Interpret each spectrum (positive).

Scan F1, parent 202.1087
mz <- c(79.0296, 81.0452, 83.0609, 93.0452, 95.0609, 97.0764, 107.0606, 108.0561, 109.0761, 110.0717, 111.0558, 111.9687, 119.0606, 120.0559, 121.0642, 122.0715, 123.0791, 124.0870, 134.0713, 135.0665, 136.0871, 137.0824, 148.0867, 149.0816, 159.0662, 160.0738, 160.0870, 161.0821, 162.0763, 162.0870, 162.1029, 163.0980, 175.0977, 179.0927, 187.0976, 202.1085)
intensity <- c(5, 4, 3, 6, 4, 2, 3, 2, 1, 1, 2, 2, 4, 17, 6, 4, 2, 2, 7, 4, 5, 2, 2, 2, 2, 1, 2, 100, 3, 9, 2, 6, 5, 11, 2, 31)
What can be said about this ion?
The ion is C10H12N5+. (p = 0.99). Retention time: 369 s.
Peaks:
  202.1085 C10H12N5+ precursor
  175.0977 C9H11N4+
  163.0980 C8H11N4+
  161.0821 C8H9N4+
  136.0871 C7H10N3+
  134.0713 C7H8N3+
  122.0715 C6H8N3+
  120.0559 C6H6N3+
  95.0609 C5H7N2+
  93.0452 C5H5N2+
  79.0296 C4H3N2+

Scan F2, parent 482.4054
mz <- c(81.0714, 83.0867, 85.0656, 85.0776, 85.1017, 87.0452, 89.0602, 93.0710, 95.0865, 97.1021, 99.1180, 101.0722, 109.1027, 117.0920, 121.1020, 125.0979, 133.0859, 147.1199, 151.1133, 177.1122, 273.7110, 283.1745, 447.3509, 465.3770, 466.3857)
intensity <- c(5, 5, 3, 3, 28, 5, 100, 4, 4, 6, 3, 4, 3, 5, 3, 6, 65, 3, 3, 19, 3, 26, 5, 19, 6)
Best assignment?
Likely formula C25H52O7 ([M+NH4]+, ion C25H56NO7+). (p = 0.97). Retention time: 379 s.
Ranked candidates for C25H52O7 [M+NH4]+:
  CCCCCCCCCCCCCOCCOCCOCCOCCOCCOCCO, p=0.30
  CC(C)CCCCCCCCCCOCCOCCOCCOCCOCCOCCO, p=0.09
  other, p=0.61
Peaks:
  465.3770 C25H53O7+
  283.1745 C12H27O7+
  117.0920 C6H13O2+
  97.1021 C7H13+
  95.0865 C7H11+
  85.1017 C6H13+

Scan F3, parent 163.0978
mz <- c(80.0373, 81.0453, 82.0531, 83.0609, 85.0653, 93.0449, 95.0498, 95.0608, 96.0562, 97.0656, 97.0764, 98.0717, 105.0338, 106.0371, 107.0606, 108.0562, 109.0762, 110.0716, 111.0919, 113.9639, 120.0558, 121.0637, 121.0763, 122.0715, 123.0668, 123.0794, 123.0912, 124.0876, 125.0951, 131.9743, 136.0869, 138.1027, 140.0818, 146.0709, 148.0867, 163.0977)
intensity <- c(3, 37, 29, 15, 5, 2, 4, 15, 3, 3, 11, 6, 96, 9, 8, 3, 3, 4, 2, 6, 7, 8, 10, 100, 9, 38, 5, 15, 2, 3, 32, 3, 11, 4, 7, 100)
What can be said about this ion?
The ion is C8H11N4+. (p = 1.00). Retention time: 358 s.
Peaks:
  163.0977 C8H11N4+ precursor
  146.0709 C8H8N3+
  136.0869 C7H10N3+
  124.0876 C6H10N3+
  122.0715 C6H8N3+
  121.0763 C7H9N2+
  120.0558 C6H6N3+
  110.0716 C5H8N3+
  107.0606 C6H7N2+
  98.0717 C4H8N3+
  97.0764 C5H9N2+
  95.0608 C5H7N2+
  83.0609 C4H7N2+
  81.0453 C4H5N2+

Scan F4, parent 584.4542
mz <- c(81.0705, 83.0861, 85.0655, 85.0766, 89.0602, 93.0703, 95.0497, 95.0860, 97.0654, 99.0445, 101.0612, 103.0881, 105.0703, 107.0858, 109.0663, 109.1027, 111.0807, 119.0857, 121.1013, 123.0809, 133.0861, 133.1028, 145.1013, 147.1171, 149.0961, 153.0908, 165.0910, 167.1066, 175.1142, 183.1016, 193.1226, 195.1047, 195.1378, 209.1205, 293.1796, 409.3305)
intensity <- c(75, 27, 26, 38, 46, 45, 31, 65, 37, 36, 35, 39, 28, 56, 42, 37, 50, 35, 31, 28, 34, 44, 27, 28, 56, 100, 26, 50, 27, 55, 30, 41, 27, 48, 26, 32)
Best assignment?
The ion is C33H62NO7+. (p = 0.93). Retention time: 356 s.
Peaks:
  409.3305 C25H45O4+
  209.1205 C15H15N+•
  195.1378 C12H19O2+
  195.1047 C14H13N+•
  193.1226 C12H17O2+
  183.1016 C10H15O3+
  167.1066 C10H15O2+
  165.0910 C10H13O2+
  147.1171 C11H15+
  145.1013 C11H13+
  119.0857 C9H11+
  111.0807 C7H11O+
  107.0858 C8H11+
  105.0703 C8H9+
  99.0445 C5H7O2+
  97.0654 C6H9O+
  95.0860 C7H11+
  95.0497 C6H7O+
  93.0703 C7H9+
  85.0655 C5H9O+
  83.0861 C6H11+
  81.0705 C6H9+

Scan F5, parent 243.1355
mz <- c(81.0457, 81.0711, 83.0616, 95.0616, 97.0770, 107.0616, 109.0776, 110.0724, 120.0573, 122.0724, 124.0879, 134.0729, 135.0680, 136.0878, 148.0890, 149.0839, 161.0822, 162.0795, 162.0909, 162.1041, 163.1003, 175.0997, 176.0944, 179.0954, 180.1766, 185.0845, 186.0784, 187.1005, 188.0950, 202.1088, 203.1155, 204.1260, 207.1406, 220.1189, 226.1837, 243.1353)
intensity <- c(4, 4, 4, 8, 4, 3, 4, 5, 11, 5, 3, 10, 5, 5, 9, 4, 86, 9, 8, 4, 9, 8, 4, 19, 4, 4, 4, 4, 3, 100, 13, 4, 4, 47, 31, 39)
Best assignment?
The ion is C12H15N6+. This ion alone may not settle the call. (p = 0.97). Retention time: 386 s.
Peaks:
  243.1353 C12H15N6+ precursor
  202.1088 C10H12N5+
  186.0784 C9H8N5+
  161.0822 C8H9N4+
  136.0878 C7H10N3+

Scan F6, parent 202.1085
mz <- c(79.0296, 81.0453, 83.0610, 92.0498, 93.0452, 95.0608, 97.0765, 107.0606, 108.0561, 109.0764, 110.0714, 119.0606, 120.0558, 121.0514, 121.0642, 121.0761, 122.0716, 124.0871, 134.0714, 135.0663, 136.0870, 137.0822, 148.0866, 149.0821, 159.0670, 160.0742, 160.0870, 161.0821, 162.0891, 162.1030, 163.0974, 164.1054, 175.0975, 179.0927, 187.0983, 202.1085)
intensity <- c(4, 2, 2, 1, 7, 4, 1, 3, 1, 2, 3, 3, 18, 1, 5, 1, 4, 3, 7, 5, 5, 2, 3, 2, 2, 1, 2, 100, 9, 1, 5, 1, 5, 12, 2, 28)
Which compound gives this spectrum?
The ion is C10H12N5+. (p = 0.99). Retention time: 381 s.
Peaks:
  202.1085 C10H12N5+ precursor
  175.0975 C9H11N4+
  163.0974 C8H11N4+
  161.0821 C8H9N4+
  136.0870 C7H10N3+
  134.0714 C7H8N3+
  122.0716 C6H8N3+
  120.0558 C6H6N3+
  95.0608 C5H7N2+
  93.0452 C5H5N2+
  79.0296 C4H3N2+

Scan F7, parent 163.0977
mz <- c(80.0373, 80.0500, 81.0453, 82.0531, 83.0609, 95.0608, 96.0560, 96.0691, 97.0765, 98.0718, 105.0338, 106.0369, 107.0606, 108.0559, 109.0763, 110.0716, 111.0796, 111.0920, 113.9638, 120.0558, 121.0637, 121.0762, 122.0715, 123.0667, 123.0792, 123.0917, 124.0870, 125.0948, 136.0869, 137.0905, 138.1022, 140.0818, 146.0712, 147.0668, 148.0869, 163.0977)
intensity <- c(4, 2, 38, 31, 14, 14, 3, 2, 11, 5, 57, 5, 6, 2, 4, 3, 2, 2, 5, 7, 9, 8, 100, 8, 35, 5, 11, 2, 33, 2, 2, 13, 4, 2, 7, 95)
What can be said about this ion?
The ion is C8H11N4+. (p = 1.00). Retention time: 371 s.
Peaks:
  163.0977 C8H11N4+ precursor
  146.0712 C8H8N3+
  136.0869 C7H10N3+
  124.0870 C6H10N3+
  122.0715 C6H8N3+
  121.0762 C7H9N2+
  120.0558 C6H6N3+
  109.0763 C6H9N2+
  107.0606 C6H7N2+
  98.0718 C4H8N3+
  97.0765 C5H9N2+
  95.0608 C5H7N2+
  83.0609 C4H7N2+
  81.0453 C4H5N2+

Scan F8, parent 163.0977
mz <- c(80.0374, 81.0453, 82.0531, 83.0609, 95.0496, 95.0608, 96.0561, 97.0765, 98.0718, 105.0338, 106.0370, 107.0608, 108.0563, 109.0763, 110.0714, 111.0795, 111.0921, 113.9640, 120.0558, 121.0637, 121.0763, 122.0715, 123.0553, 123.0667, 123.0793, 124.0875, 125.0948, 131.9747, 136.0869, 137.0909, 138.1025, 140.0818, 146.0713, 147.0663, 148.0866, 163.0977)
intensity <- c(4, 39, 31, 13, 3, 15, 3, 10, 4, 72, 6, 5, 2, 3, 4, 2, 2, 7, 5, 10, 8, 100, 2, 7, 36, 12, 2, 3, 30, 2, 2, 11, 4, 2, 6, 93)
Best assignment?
The ion is C8H11N4+. (p = 1.00). Retention time: 366 s.
Peaks:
  163.0977 C8H11N4+ precursor
  136.0869 C7H10N3+
  124.0875 C6H10N3+
  122.0715 C6H8N3+
  121.0763 C7H9N2+
  120.0558 C6H6N3+
  107.0608 C6H7N2+
  98.0718 C4H8N3+
  97.0765 C5H9N2+
  95.0608 C5H7N2+
  83.0609 C4H7N2+
  81.0453 C4H5N2+

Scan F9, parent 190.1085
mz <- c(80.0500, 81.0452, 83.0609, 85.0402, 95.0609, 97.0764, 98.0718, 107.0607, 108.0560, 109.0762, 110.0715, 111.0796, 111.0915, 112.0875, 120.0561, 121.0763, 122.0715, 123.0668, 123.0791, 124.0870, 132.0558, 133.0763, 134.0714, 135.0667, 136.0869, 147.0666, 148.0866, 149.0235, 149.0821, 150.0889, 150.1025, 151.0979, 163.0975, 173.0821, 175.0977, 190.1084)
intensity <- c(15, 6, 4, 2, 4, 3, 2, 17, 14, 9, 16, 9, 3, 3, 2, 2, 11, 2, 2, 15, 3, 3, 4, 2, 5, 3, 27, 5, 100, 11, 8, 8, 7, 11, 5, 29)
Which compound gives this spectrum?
The ion is C9H12N5+. (p = 0.97). Retention time: 378 s.
Peaks:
  190.1084 C9H12N5+ precursor
  173.0821 C9H9N4+
  163.0975 C8H11N4+
  151.0979 C7H11N4+
  150.1025 C8H12N3+
  149.0821 C7H9N4+
  148.0866 C8H10N3+
  136.0869 C7H10N3+
  124.0870 C6H10N3+
  122.0715 C6H8N3+
  110.0715 C5H8N3+
  109.0762 C6H9N2+
  108.0560 C5H6N3+
  107.0607 C6H7N2+
  81.0452 C4H5N2+
  80.0500 C5H6N+

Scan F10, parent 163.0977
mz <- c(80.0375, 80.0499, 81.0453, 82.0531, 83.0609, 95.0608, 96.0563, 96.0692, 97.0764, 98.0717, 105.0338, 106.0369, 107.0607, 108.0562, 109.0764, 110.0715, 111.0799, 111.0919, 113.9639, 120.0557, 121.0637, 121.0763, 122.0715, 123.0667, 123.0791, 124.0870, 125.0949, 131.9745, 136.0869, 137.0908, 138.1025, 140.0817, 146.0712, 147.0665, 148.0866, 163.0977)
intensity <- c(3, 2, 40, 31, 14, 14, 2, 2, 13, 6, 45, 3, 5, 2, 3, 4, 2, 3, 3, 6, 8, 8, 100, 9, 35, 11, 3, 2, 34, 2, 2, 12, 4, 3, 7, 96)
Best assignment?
The ion is C8H11N4+. (p = 1.00). Retention time: 378 s.
Peaks:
  163.0977 C8H11N4+ precursor
  146.0712 C8H8N3+
  136.0869 C7H10N3+
  124.0870 C6H10N3+
  122.0715 C6H8N3+
  121.0763 C7H9N2+
  120.0557 C6H6N3+
  107.0607 C6H7N2+
  98.0717 C4H8N3+
  97.0764 C5H9N2+
  95.0608 C5H7N2+
  83.0609 C4H7N2+
  81.0453 C4H5N2+

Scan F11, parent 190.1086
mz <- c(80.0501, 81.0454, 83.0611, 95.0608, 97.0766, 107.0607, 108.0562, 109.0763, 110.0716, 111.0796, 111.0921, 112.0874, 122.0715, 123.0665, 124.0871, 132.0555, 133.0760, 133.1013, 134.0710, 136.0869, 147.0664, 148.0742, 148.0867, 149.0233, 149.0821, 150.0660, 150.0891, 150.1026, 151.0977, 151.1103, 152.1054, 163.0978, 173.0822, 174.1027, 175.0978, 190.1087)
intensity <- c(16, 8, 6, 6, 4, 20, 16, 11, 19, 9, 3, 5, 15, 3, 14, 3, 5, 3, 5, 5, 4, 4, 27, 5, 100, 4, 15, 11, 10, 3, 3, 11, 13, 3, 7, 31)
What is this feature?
The ion is C9H12N5+. (p = 0.97). Retention time: 370 s.
Peaks:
  190.1087 C9H12N5+ precursor
  173.0822 C9H9N4+
  163.0978 C8H11N4+
  151.0977 C7H11N4+
  150.1026 C8H12N3+
  150.0891 C7H10N4+•
  149.0821 C7H9N4+
  148.0867 C8H10N3+
  136.0869 C7H10N3+
  134.0710 C7H8N3+
  133.0760 C8H9N2+
  124.0871 C6H10N3+
  122.0715 C6H8N3+
  112.0874 C5H10N3+
  110.0716 C5H8N3+
  109.0763 C6H9N2+
  108.0562 C5H6N3+
  107.0607 C6H7N2+
  95.0608 C5H7N2+
  83.0611 C4H7N2+
  81.0454 C4H5N2+
  80.0501 C5H6N+

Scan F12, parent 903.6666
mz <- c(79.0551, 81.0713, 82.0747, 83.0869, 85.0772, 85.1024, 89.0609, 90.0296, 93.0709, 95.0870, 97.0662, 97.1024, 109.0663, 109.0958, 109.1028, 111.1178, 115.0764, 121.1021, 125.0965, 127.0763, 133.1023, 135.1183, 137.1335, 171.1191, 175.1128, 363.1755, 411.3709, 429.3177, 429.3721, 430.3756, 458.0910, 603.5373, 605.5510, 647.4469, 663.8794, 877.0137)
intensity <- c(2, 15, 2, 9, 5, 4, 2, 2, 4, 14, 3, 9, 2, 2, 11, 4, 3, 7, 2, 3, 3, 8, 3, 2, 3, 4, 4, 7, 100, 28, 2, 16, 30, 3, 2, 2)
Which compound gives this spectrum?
Unknown. Retention time: 385 s.

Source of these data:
Listed for the study as a whole: Homo sapiens, environmental samples
MS platform: Orbitrap (Q-Exactive)
Preparation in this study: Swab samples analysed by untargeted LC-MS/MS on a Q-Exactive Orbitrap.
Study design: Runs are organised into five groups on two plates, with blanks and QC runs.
Material: swab
Accession: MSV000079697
